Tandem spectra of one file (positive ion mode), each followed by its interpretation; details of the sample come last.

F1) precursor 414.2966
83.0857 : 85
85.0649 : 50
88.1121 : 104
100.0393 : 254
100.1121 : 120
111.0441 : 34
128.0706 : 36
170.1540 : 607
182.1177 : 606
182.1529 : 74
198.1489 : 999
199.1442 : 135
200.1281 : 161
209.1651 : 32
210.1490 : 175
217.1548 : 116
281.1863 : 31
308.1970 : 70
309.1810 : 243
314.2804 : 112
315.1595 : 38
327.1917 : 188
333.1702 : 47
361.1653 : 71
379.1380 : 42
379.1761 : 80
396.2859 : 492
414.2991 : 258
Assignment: Fragment formulas: 396.2859 C21H38N3O4+, 327.1917 C16H27N2O5+, 198.1489 C11H20NO2+, 182.1177 C10H16NO2+, 170.1540 C10H20NO+, 100.0393 C4H6NO2+. C21H40N3O5+; most likely C21H39N3O5 as [M+H]+. No structure assigned. Likely class: Fatty Acyls. Retention 366 s.

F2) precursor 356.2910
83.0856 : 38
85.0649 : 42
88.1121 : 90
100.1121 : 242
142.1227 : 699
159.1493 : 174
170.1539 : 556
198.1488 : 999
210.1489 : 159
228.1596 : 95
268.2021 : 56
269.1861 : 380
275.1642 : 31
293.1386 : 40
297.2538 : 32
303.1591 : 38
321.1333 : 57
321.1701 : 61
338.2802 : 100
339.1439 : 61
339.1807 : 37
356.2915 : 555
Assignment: Fragment formulas: 198.1488 C11H20NO2+, 142.1227 C8H16NO+. C19H38N3O3+; most likely C19H37N3O3 as [M+H]+. No structure assigned. Retention 367 s.

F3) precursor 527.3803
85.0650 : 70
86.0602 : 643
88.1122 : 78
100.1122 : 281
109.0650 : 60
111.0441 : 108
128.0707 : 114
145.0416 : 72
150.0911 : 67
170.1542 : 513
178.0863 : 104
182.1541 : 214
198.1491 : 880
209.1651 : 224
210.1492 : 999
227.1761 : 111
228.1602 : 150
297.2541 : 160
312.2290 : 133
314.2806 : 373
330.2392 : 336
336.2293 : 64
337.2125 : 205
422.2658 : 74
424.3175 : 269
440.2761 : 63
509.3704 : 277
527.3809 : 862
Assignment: Assigned ions: 210.1492 C12H20NO2+, 198.1491 C11H20NO2+. C27H51N4O6+; most likely C27H50N4O6 as [M+H]+. No structure assigned. Retention 369 s.

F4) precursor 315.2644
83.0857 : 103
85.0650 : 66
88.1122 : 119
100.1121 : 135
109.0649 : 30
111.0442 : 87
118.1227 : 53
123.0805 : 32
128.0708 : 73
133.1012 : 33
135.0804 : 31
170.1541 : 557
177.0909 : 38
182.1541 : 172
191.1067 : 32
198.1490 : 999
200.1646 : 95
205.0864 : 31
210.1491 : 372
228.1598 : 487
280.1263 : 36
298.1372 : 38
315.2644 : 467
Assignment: Peaks explained: 228.1598 C12H22NO3+, 198.1490 C11H20NO2+, 170.1541 C10H20NO+. C17H35N2O3+; most likely C17H34N2O3 as [M+H]+. No structure assigned. Likely class: Fatty Acyls. Retention 369 s.
Structure candidates for C17H34N2O3 [M+H]+, most likely first: CCCCCNC(=O)CCCCC(=O)NCCCCCCO (in silico): 0.17; something else: 0.83

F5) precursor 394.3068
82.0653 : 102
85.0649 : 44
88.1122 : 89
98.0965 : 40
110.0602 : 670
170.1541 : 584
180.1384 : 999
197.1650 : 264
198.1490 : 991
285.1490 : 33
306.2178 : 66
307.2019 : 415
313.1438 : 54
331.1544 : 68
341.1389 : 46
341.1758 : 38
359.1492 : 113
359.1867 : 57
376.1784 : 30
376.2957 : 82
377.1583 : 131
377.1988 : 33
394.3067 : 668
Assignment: Fragments: 198.1490 C11H20NO2+, 180.1384 C11H18NO+. The ion is C22H40N3O3+. Retention 377 s.

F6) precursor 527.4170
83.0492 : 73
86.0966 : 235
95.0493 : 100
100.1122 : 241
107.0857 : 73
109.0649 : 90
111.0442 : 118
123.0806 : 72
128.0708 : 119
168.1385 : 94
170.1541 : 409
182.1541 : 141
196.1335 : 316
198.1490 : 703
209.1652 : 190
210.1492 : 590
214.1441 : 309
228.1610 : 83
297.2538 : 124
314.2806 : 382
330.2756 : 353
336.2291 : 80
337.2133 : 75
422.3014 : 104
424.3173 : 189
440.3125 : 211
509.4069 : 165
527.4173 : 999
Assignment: Main product ions: 314.2806 C17H36N3O2+, 210.1492 C12H20NO2+, 198.1490 C11H20NO2+, 170.1541 C10H20NO+. C28H55N4O5+; most likely C28H54N4O5 as [M+H]+. No structure assigned. Retention 378 s.

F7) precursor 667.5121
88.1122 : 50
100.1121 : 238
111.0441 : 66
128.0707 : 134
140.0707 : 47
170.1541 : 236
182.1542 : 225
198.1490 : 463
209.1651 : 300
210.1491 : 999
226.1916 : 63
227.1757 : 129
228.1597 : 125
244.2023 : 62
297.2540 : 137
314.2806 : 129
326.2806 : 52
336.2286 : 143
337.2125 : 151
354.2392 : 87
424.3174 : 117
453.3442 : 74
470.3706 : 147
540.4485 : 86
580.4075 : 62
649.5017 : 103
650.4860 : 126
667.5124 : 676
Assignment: Fragment formulas: 210.1491 C12H20NO2+, 209.1651 C12H21N2O+, 198.1490 C11H20NO2+. C35H67N6O6+; most likely C35H66N6O6 as [M+H]+. No structure assigned. Retention 380 s.

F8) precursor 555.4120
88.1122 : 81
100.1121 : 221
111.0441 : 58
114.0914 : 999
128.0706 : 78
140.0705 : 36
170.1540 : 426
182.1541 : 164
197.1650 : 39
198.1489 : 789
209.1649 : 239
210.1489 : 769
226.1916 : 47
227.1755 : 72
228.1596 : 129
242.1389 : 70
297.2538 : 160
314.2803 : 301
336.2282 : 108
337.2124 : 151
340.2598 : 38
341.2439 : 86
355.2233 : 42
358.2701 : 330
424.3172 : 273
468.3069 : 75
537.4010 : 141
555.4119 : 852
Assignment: Fragment formulas: 358.2701 C18H36N3O4+, 314.2803 C17H36N3O2+, 210.1489 C12H20NO2+, 198.1489 C11H20NO2+, 170.1540 C10H20NO+, 114.0914 C6H12NO+. C29H55N4O6+; most likely C29H54N4O6 as [M+H]+. No structure assigned. Likely class: Fatty Acyls. Retention 397 s.

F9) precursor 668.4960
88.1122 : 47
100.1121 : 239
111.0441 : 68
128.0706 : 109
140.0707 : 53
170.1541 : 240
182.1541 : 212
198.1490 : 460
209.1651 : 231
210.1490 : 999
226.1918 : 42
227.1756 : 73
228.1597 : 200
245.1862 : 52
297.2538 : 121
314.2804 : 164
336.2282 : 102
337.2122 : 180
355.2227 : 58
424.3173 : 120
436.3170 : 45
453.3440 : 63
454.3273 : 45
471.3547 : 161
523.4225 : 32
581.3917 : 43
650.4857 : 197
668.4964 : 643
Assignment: Main product ions: 210.1490 C12H20NO2+, 198.1490 C11H20NO2+. C35H66N5O7+; most likely C35H65N5O7 as [M+H]+. No structure assigned. Likely class: Fatty Acyls. Retention 405 s.

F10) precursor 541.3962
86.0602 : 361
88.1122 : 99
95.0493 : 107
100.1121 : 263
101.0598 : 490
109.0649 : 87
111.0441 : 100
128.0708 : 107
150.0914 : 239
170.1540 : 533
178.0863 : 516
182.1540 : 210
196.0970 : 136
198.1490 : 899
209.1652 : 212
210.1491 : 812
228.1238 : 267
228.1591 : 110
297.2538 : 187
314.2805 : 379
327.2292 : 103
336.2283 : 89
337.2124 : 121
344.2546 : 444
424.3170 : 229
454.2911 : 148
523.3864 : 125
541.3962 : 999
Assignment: Fragment formulas: 210.1491 C12H20NO2+, 198.1490 C11H20NO2+. C28H53N4O6+; most likely C28H52N4O6 as [M+H]+. No structure assigned. Retention 407 s.

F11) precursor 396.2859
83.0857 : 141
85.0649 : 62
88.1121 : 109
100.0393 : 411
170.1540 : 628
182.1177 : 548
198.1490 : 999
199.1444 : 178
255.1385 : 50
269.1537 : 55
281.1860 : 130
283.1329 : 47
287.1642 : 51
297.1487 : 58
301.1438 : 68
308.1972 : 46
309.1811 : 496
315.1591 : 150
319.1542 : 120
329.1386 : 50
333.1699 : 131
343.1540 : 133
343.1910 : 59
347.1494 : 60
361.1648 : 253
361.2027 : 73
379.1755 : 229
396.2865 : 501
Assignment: Main product ions: 198.1490 C11H20NO2+, 170.1540 C10H20NO+. The ion is C21H38N3O4+. Retention 416 s.

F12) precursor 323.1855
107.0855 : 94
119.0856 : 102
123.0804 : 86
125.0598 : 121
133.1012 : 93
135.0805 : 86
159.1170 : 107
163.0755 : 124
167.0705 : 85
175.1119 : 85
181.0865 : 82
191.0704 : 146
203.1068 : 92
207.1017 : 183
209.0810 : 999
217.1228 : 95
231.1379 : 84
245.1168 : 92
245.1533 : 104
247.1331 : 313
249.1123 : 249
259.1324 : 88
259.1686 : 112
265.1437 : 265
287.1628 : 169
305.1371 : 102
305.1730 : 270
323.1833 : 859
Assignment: No annotation. Retention 426 s.

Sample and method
Source given for the study: environmental samples
Instrument: Q Exactive
Study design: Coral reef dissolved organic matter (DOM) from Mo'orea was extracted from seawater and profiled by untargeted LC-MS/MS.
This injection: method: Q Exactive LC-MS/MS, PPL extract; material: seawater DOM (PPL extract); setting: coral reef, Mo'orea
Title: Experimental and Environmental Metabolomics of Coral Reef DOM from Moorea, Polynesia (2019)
